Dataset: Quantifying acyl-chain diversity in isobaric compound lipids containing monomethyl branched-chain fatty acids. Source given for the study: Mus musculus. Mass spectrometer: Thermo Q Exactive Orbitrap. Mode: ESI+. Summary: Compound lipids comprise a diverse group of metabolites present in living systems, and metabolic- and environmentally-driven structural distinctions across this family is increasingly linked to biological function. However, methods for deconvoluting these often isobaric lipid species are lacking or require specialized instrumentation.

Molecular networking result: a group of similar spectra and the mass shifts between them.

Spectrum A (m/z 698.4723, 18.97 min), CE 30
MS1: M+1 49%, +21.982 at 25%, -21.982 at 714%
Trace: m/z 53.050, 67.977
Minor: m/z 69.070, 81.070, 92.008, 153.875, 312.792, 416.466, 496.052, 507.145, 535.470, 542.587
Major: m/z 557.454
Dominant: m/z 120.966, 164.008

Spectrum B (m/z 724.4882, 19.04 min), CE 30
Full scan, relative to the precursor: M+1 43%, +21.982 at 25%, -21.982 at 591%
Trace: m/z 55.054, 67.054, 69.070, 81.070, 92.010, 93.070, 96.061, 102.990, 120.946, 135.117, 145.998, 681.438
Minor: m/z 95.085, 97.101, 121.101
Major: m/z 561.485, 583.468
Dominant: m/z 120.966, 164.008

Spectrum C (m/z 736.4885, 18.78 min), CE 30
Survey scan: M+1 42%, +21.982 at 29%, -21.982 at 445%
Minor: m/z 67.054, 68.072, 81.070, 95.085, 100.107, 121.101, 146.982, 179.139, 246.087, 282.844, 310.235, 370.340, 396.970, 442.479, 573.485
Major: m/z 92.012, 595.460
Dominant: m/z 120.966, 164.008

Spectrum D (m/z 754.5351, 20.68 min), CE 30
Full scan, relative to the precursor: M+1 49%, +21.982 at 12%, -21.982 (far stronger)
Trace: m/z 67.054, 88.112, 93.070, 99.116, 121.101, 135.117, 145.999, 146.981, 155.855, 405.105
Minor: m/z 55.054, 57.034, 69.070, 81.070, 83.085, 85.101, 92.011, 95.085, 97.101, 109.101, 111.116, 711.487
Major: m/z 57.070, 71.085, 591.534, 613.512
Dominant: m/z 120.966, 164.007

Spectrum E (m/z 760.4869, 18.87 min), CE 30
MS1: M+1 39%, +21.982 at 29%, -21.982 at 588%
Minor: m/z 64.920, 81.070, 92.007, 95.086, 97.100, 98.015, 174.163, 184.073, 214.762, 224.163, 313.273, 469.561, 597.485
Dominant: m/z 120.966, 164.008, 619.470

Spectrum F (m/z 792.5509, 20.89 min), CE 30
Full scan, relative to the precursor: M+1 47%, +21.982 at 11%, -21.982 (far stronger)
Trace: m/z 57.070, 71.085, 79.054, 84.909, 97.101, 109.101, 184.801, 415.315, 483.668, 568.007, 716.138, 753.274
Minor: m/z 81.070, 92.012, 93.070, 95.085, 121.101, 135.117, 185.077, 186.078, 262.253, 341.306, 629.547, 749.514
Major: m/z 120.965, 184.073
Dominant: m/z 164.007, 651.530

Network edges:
D vs B: delta m/z 30.047, +C2H6
B vs A: delta m/z 26.016, +C2H2
E vs B: delta m/z 35.999, +C3
C vs B: delta m/z 12.000, +C
F vs B: delta m/z 68.063, +C5H8

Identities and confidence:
B: C38H72NNaO8P+; most likely C38H72NO8P as [M+Na]+. No structure assigned.
D: C40H78NNaO8P+; most likely C40H78NO8P as [M+Na]+. No structure assigned.
A: C36H70NNaO8P+; most likely C36H70NO8P as [M+Na]+. No structure assigned.
E: Ion formula C41H72NNaO8P+; adduct and structure open.
C: C39H72NNaO8P+; most likely C39H72NO8P as [M+Na]+. No structure assigned.
F: Ion formula C43H80NNaO8P+; adduct and structure open.
